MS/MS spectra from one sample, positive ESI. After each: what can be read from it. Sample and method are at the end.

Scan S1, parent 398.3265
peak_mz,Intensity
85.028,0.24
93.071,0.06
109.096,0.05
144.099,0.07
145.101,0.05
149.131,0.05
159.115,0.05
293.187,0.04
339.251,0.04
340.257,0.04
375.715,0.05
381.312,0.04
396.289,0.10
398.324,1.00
Fragments are those of a acylcarnitine. Mass fits CAR 16:1, C23H43NO4, as [M+H]+. Elutes at 450 s.
Annotated peaks: 85.028: C4H5O2+; 145.101: C11H13+; 149.131: C11H17+; 159.115: C12H15+; 339.251: C20H35O4+ (C3H9N lost); 398.324: C23H44NO4+ precursor

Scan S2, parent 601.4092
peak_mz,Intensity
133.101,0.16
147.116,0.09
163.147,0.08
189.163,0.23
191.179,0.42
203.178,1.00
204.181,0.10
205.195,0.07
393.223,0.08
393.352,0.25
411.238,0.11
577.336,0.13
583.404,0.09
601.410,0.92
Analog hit: Ursolic acid | CC1CCC2(C(=O)O)CCC3(C)C(=CCC4C5(C)CCC(O)C(C)(C)C5CCC43C)C2C1C | [M+H-H2O]+ | delta +162.0528 | +C6H10O5. That gives C36H57O7+. Treat the relationship as a lead only. Elutes at 441 s.
Annotated peaks: 133.101: C10H13+; 147.116: C11H15+; 163.147: C12H19+; 189.163: C14H21+; 191.179: C14H23+; 203.178: C15H23+; 205.195: C15H25+; 393.223: C22H33O6+; 393.352: C29H45+; 411.238: C22H35O7+; 601.410: C36H57O7+ precursor

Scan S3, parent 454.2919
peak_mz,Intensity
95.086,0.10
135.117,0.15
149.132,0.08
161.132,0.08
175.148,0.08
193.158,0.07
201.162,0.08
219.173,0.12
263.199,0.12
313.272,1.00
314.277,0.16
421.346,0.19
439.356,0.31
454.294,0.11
LPE 16:0, C21H44NO7P, [M+H]+; lysophosphatidylethanolamine by its class-specific fragments. Elutes at 446 s.
Annotated peaks: 95.086: C7H11+; 135.117: C10H15+; 149.132: C11H17+; 161.132: C12H17+; 175.148: C13H19+; 193.158: C13H21O+; 201.162: C15H21+; 219.173: C15H23O+; 313.272: C19H37O3+; 454.294: C21H45NO7P+ precursor

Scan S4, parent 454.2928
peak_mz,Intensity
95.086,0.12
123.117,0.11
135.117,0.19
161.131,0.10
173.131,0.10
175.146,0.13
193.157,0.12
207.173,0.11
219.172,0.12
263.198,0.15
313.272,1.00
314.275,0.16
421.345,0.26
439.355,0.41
Level 3: LPE 16:0 | C21H44NO7P | [M+H]+. Elutes at 447 s.
Annotated peaks: 95.086: C7H11+; 123.117: C9H15+; 135.117: C10H15+; 161.131: C12H17+; 173.131: C13H17+; 175.146: C13H19+; 193.157: C13H21O+; 207.173: C14H23O+; 219.172: C15H23O+; 313.272: C19H37O3+

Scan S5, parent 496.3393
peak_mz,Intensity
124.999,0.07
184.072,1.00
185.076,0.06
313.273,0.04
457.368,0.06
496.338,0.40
Composition C24H51NO7P+; not identified further. (p = 0.99). Elutes at 448 s.
Annotated peaks: 124.999: C2H6O4P+; 184.072: C5H15NO4P+; 496.338: C24H51NO7P+ precursor

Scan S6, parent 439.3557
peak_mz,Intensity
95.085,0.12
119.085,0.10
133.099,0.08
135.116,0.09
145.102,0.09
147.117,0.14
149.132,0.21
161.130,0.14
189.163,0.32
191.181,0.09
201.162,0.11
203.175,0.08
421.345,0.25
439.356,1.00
Composition C30H47O2+; not identified further. (p = 0.98). Elutes at 444 s.
Structure candidates for C30H48O3 [M+H-H2O]+, most likely first: Polpunonic acid, CC1C(=O)CCC2C1(C)CCC1C2(C)CCC2(C)C3CC(C)(C(=O)O)CCC3(C)CCC12C (7%); Ganoderique acid Z, CC(=CCCC(C)C1CCC2(C)C3=C(CCC12C)C1(C)CCC(O)C(C)(C)C1CC3)C(=O)O (4%); none of these (89%)
Annotated peaks: 95.085: C7H11+; 119.085: C9H11+; 133.099: C10H13+; 135.116: C10H15+; 145.102: C11H13+; 147.117: C11H15+; 149.132: C11H17+; 189.163: C14H21+; 201.162: C15H21+; 421.345: C30H45O+ (H2O lost); 439.356: C30H47O2+ precursor

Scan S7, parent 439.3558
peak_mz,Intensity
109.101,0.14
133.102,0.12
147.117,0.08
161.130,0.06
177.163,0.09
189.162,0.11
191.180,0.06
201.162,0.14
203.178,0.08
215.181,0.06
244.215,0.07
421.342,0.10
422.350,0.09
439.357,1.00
Composition C30H47O2+; not identified further. (p = 0.99). Elutes at 445 s.
Annotated peaks: 109.101: C8H13+; 133.102: C10H13+; 147.117: C11H15+; 161.130: C12H17+; 177.163: C13H21+; 189.162: C14H21+; 201.162: C15H21+; 203.178: C15H23+; 421.342: C30H45O+ (H2O lost); 439.357: C30H47O2+ precursor

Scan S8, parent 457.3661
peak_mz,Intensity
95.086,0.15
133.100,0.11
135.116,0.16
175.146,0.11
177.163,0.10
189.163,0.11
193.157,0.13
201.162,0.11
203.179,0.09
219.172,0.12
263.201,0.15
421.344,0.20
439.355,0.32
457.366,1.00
Ion C30H49O3+, likely [M+H]+ of C30H48O3; structure open. (p = 0.94). Elutes at 441 s.
Annotated peaks: 95.086: C7H11+; 133.100: C10H13+; 135.116: C10H15+; 175.146: C13H19+; 177.163: C13H21+; 189.163: C14H21+; 193.157: C13H21O+; 201.162: C15H21+; 203.179: C15H23+; 219.172: C15H23O+; 263.201: C17H27O2+; 421.344: C30H45O+ (2 H2O lost); 439.355: C30H47O2+ (H2O lost); 457.366: C30H49O3+ precursor

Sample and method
Organism: Mus musculus
MS platform: maXis
Method: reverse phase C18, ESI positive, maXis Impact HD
Material: feces
Treatment: normal chow diet
Time: 2 months
Extract: ethanol-water (9:1)
Antibiotics: none
Strain: C57Bl/6
Dataset: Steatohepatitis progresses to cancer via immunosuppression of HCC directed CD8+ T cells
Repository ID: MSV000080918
